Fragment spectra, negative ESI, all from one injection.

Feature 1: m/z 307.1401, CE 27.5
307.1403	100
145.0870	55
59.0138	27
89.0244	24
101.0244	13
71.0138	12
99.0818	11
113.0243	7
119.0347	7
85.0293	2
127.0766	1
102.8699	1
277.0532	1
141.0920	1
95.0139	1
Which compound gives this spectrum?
Ion C13H23O8-, likely [M-H]- of C13H24O8; structure open. Confidence 0.99.
Assigned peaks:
  307.1403: C13H23O8- (precursor)
  145.0870: C7H13O3-
  119.0347: C4H7O4-
  113.0243: C5H5O3-
  101.0244: C4H5O3-
  99.0818: C6H11O-
  89.0244: C3H5O3-
  71.0138: C3H3O2-
  59.0138: C2H3O2-

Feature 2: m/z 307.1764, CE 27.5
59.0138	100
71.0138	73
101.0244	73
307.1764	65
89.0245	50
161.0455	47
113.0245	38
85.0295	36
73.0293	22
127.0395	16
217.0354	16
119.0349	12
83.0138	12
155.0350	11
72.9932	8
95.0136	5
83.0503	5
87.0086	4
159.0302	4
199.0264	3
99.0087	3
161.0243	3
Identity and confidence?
Ion C14H27O7-, likely [M-H]- of C14H28O7; structure open. Confidence 0.95.
Assigned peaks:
  307.1764: C14H27O7- (precursor)
  161.0455: C6H9O5-
  155.0350: C7H7O4-
  127.0395: C6H7O3-
  119.0349: C4H7O4-
  113.0245: C5H5O3-
  101.0244: C4H5O3-
  95.0136: C5H3O2-
  89.0245: C3H5O3-
  87.0086: C3H3O3-
  85.0295: C4H5O2-
  83.0503: C5H7O-
  83.0138: C4H3O2-
  73.0293: C3H5O2-
  72.9932: C2HO3-
  71.0138: C3H3O2-
  59.0138: C2H3O2-

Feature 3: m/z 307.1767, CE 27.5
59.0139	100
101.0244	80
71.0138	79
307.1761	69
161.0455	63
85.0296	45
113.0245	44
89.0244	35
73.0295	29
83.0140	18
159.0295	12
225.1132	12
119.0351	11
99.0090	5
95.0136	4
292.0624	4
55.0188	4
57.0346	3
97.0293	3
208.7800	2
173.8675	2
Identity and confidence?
Ion C14H27O7-, likely [M-H]- of C14H28O7; structure open. Confidence 0.96.
Assigned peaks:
  307.1761: C14H27O7- (precursor)
  225.1132: C12H17O4- (C2H10O3 lost)
  161.0455: C6H9O5-
  159.0295: C6H7O5-
  119.0351: C4H7O4-
  113.0245: C5H5O3-
  101.0244: C4H5O3-
  99.0090: C4H3O3-
  95.0136: C5H3O2-
  89.0244: C3H5O3-
  85.0296: C4H5O2-
  83.0140: C4H3O2-
  73.0295: C3H5O2-
  71.0138: C3H3O2-
  59.0139: C2H3O2-

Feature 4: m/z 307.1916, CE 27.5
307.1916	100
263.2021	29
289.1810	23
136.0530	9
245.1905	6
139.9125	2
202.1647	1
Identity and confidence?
The ion is C18H27O4-. Confidence 1.00.
Assigned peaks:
  307.1916: C18H27O4- (precursor)
  289.1810: C18H25O3- (H2O lost)
  263.2021: C17H27O2- (CO2 lost)
  245.1905: C17H25O- (CH2O3 lost)
  136.0530: C8H8O2-•

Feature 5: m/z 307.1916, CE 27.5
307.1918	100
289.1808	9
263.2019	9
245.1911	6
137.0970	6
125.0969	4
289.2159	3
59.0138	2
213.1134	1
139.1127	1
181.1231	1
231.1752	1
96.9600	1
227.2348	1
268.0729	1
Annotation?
The ion is C18H27O4-. Confidence 1.00.
Assigned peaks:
  307.1918: C18H27O4- (precursor)
  289.1808: C18H25O3- (H2O lost)
  263.2019: C17H27O2- (CO2 lost)
  245.1911: C17H25O- (CH2O3 lost)
  231.1752: C16H23O- (C2H4O3 lost)
  213.1134: C11H17O4- (C7H10 lost)
  181.1231: C11H17O2-
  139.1127: C9H15O-
  137.0970: C9H13O-
  125.0969: C8H13O-
  59.0138: C2H3O2-

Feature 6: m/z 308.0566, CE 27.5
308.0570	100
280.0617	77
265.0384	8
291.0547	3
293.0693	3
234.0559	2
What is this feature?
The ion is C17H10NO5-. Confidence 1.00.
Assigned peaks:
  308.0570: C17H10NO5- (precursor)
  280.0617: C16H10NO4- (CO lost)

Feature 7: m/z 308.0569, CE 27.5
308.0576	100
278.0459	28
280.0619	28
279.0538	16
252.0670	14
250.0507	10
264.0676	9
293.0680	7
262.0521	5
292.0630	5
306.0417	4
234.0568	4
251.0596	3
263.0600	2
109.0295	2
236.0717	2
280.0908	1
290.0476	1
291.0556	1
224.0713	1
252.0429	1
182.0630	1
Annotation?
The ion is C17H10NO5-. Confidence 0.99.
Assigned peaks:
  308.0576: C17H10NO5- (precursor)
  280.0619: C16H10NO4- (CO lost)
  279.0538: C16H9NO4-•
  264.0676: C16H10NO3- (CO2 lost)
  252.0670: C15H10NO3- (C2O2 lost)
  251.0596: C15H9NO3-•
  250.0507: C15H8NO3- (C2H2O2 lost)
  236.0717: C15H10NO2- (C2O3 lost)
  234.0568: C15H8NO2- (C2H2O3 lost)
  224.0713: C14H10NO2- (C3O3 lost)

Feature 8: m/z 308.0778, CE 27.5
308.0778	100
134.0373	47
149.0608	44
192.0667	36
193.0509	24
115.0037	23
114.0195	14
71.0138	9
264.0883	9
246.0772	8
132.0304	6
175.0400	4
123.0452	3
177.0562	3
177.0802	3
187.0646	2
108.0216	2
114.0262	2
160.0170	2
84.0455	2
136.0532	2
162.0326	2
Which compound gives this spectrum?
Ion C14H14NO7-, likely [M-H]- of C14H15NO7; structure open. Class: Carboxylic acids and derivatives. Confidence 0.99.
Ranked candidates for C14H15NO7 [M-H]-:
  13% COc1ccc(C=CC(=O)NC(CC(=O)O)C(=O)O)c(O)c1 (in silico)
  5% Feruloylaspartic acid, COc1cc(C=CC(=O)NC(CC(=O)O)C(=O)O)ccc1O
  82% something else
Assigned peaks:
  308.0778: C14H14NO7- (precursor)
  264.0883: C13H14NO5- (CO2 lost)
  246.0772: C13H12NO4- (CH2O3 lost)
  193.0509: C10H9O4-
  192.0667: C10H10NO3-
  177.0562: C10H9O3-
  175.0400: C10H7O3-
  149.0608: C9H9O2-
  134.0373: C8H6O2-•
  132.0304: C4H6NO4-
  123.0452: C7H7O2-
  115.0037: C4H3O4-
  114.0195: C4H4NO3-
  71.0138: C3H3O2-

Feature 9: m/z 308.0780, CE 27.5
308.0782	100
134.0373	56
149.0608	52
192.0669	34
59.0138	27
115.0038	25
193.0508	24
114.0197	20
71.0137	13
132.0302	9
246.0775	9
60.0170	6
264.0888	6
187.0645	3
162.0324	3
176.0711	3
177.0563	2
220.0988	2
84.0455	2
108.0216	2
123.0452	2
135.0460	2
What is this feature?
Ion C14H14NO7-, likely [M-H]- of C14H15NO7; structure open. Class: Carboxylic acids and derivatives. Confidence 0.99.
Ranked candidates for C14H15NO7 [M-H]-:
  13% COc1ccc(C=CC(=O)NC(CC(=O)O)C(=O)O)c(O)c1 (in silico)
  5% Feruloylaspartic acid, COc1cc(C=CC(=O)NC(CC(=O)O)C(=O)O)ccc1O
  82% something else
Assigned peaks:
  308.0782: C14H14NO7- (precursor)
  264.0888: C13H14NO5- (CO2 lost)
  246.0775: C13H12NO4- (CH2O3 lost)
  193.0508: C10H9O4-
  192.0669: C10H10NO3-
  177.0563: C10H9O3-
  176.0711: C10H10NO2-
  149.0608: C9H9O2-
  134.0373: C8H6O2-•
  132.0302: C4H6NO4-
  115.0038: C4H3O4-
  114.0197: C4H4NO3-
  71.0137: C3H3O2-
  59.0138: C2H3O2-

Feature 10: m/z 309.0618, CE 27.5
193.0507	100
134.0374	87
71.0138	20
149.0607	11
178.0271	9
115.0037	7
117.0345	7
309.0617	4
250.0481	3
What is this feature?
[M-H]- of feruloyl malate (C14H14O8); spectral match. COc1cc(C=CC(=O)OC(CC(=O)O)C(=O)O)ccc1O.
Assigned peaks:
  309.0617: C14H13O8- (precursor)
  193.0507: C10H9O4-
  149.0607: C9H9O2-
  134.0374: C8H6O2-•
  117.0345: C8H5O-
  115.0037: C4H3O4-
  71.0138: C3H3O2-

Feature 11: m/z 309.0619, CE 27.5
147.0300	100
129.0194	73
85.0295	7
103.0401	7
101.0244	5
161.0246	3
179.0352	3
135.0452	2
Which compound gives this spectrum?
Ion C14H13O8-, likely [M-H]- of C14H14O8; structure open. Class: Cinnamic acids and derivatives. Confidence 0.99.
Ranked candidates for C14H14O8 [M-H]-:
  30% 2-[3-(3,4-dihydroxyphenyl)prop-2-enoyloxy]pentanedioic acid, O=C(O)CCC(OC(=O)C=Cc1ccc(O)c(O)c1)C(=O)O
  70% something else
Assigned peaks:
  147.0300: C5H7O5-
  129.0194: C5H5O4-
  103.0401: C4H7O3-
  101.0244: C4H5O3-
  85.0295: C4H5O2-

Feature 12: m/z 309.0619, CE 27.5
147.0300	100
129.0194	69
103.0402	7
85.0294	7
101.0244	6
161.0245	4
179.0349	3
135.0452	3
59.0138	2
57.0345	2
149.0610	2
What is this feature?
Ion C14H13O8-, likely [M-H]- of C14H14O8; structure open. Confidence 0.99.
Ranked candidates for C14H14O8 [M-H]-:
  30% 2-[3-(3,4-dihydroxyphenyl)prop-2-enoyloxy]pentanedioic acid, O=C(O)CCC(OC(=O)C=Cc1ccc(O)c(O)c1)C(=O)O
  70% something else
Assigned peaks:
  147.0300: C5H7O5-
  129.0194: C5H5O4-
  103.0402: C4H7O3-
  101.0244: C4H5O3-
  85.0294: C4H5O2-

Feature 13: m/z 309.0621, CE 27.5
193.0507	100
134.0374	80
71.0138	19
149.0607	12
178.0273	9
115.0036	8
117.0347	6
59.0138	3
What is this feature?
feruloyl malate, C14H14O8, [M-H]-, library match (level 2). SMILES COc1cc(C=CC(=O)OC(CC(=O)O)C(=O)O)ccc1O.
Assigned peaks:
  193.0507: C10H9O4-
  149.0607: C9H9O2-
  134.0374: C8H6O2-•
  117.0347: C8H5O-
  115.0036: C4H3O4-
  71.0138: C3H3O2-

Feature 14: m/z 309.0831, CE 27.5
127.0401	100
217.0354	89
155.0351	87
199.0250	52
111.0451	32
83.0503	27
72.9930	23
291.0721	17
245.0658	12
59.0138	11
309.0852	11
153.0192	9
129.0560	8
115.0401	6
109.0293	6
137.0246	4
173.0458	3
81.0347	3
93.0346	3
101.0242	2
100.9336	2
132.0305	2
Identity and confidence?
The ion is C11H17O10-. Confidence 1.00.
Assigned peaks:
  309.0852: C11H17O10- (precursor)
  291.0721: C11H15O9- (H2O lost)
  245.0658: C10H13O7- (CH2O2 + H2O lost)
  217.0354: C8H9O7- (C3H8O3 lost)
  199.0250: C8H7O6-
  155.0351: C7H7O4-
  153.0192: C7H5O4-
  129.0560: C6H9O3-
  127.0401: C6H7O3-
  115.0401: C5H7O3-
  111.0451: C6H7O2-
  109.0293: C6H5O2-
  83.0503: C5H7O-
  72.9930: C2HO3-
  59.0138: C2H3O2-

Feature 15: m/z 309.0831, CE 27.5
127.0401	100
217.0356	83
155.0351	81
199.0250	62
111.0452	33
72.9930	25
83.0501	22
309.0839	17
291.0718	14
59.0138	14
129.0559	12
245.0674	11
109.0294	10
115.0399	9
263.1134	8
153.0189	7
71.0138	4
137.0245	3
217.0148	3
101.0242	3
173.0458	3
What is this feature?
The ion is C11H17O10-. Confidence 1.00.
Assigned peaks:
  309.0839: C11H17O10- (precursor)
  291.0718: C11H15O9- (H2O lost)
  245.0674: C10H13O7- (CH2O2 + H2O lost)
  217.0356: C8H9O7- (C3H8O3 lost)
  199.0250: C8H7O6-
  155.0351: C7H7O4-
  153.0189: C7H5O4-
  129.0559: C6H9O3-
  127.0401: C6H7O3-
  115.0399: C5H7O3-
  111.0452: C6H7O2-
  109.0294: C6H5O2-
  83.0501: C5H7O-
  72.9930: C2HO3-
  59.0138: C2H3O2-

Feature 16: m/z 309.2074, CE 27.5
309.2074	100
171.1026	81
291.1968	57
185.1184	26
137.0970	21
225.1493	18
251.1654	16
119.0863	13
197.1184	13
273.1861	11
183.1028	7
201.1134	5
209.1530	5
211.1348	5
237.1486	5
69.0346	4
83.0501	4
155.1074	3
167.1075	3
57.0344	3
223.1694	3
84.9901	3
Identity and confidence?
The ion is C18H29O4-. Confidence 1.00.
Assigned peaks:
  309.2074: C18H29O4- (precursor)
  291.1968: C18H27O3- (H2O lost)
  273.1861: C18H25O2- (2 H2O lost)
  251.1654: C15H23O3- (C3H6O lost)
  225.1493: C13H21O3- (C5H8O lost)
  211.1348: C12H19O3- (C6H10O lost)
  201.1134: C10H17O4-
  197.1184: C11H17O3-
  185.1184: C10H17O3-
  183.1028: C10H15O3-
  171.1026: C9H15O3-
  167.1075: C10H15O2-
  155.1074: C9H15O2-
  137.0970: C9H13O-
  119.0863: C9H11-
  83.0501: C5H7O-
  69.0346: C4H5O-

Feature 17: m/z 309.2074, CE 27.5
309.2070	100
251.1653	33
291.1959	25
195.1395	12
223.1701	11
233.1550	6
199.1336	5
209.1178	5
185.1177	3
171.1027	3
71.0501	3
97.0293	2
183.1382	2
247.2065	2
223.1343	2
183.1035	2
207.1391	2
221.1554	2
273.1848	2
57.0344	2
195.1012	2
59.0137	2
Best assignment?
The ion is C18H29O4-. Confidence 1.00.
Assigned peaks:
  309.2070: C18H29O4- (precursor)
  291.1959: C18H27O3- (H2O lost)
  251.1653: C15H23O3- (C3H6O lost)
  247.2065: C17H27O- (CH2O3 lost)
  233.1550: C15H21O2- (C3H8O2 lost)
  223.1701: C14H23O2- (C4H6O2 lost)
  223.1343: C13H19O3- (C5H10O lost)
  221.1554: C14H21O2- (C4H8O2 lost)
  209.1178: C12H17O3-
  207.1391: C13H19O2-
  199.1336: C11H19O3-
  195.1395: C12H19O2-
  185.1177: C10H17O3-
  183.1035: C10H15O3-
  171.1027: C9H15O3-
  97.0293: C5H5O2-
  71.0501: C4H7O-
  59.0137: C2H3O2-
  57.0344: C3H5O-

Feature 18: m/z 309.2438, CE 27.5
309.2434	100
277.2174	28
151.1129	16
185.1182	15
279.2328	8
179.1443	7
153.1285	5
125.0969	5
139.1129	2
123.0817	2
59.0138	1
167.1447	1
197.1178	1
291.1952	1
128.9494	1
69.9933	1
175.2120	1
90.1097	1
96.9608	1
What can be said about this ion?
Ion C19H33O3-, likely [M-H]- of C19H34O3; structure open. Confidence 0.95.
Assigned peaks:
  309.2434: C19H33O3- (precursor)
  279.2328: C18H31O2- (CH2O lost)
  277.2174: C18H29O2- (CH4O lost)
  197.1178: C11H17O3-
  185.1182: C10H17O3-
  179.1443: C12H19O-
  167.1447: C11H19O-
  153.1285: C10H17O-
  151.1129: C10H15O-
  139.1129: C9H15O-
  125.0969: C8H13O-
  123.0817: C8H11O-
  59.0138: C2H3O2-

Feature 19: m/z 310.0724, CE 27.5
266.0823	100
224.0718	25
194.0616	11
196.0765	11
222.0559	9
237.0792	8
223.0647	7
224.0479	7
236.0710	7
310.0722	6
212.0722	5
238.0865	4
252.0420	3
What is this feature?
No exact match. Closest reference: Cridanimod, O=C(O)Cn1c2ccccc2c(=O)c2ccccc21 ([M-H]- 252.0666), shifted by +58.0055 (+C2H2O2). That gives C17H13NO5 ([M-H]-). The link is tentative.
Assigned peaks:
  310.0722: C17H12NO5- (precursor)
  266.0823: C16H12NO3- (CO2 lost)
  236.0710: C15H10NO2- (C2H2O3 lost)
  224.0718: C14H10NO2- (C3H2O3 lost)
  222.0559: C14H8NO2- (C3H4O3 lost)
  196.0765: C13H10NO-
  194.0616: C13H8NO-

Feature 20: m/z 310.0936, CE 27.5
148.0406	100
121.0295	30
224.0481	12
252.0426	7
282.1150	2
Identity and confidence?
Ion C14H16NO7-, likely [M-H]- of C14H17NO7; structure open. Confidence 0.91.
Ranked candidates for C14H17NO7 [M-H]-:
  30% p-Glucosyloxymandelonitrile, N#CC(O)c1ccc(OC2OC(CO)C(O)C(O)C2O)cc1
  23% Ehretioside B, N#CCc1ccc(O)cc1OC1OC(CO)C(O)C(O)C1O
  3% N#CCc1ccc(O)c(OC2OC(CO)C(O)C(O)C2O)c1
  44% something else
Assigned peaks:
  148.0406: C8H6NO2-
  121.0295: C7H5O2-

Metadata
Study organism: Coptis chinensis
MS platform: Q Exactive
Dataset: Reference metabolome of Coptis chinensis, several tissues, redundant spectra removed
